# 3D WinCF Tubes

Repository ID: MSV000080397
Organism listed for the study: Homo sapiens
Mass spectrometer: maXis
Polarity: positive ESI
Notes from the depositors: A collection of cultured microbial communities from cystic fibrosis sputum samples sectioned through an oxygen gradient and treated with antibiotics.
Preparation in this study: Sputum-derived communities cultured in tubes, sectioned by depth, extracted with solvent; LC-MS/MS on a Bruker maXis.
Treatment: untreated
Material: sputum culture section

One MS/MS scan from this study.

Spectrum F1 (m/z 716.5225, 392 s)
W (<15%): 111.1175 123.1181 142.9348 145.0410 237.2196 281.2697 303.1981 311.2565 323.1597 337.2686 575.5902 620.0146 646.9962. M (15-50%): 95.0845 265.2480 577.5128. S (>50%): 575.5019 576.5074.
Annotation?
Lipid: PE 34:2 (C39H74NO8P, [M+H]+).
Fragment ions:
576.5074 C33H71NO4P+
575.5019 C37H67O4+
323.1597 C14H28O6P+
311.2565 C19H35O3+
237.2196 C16H29O+
111.1175 C8H15+
95.0845 C7H11+
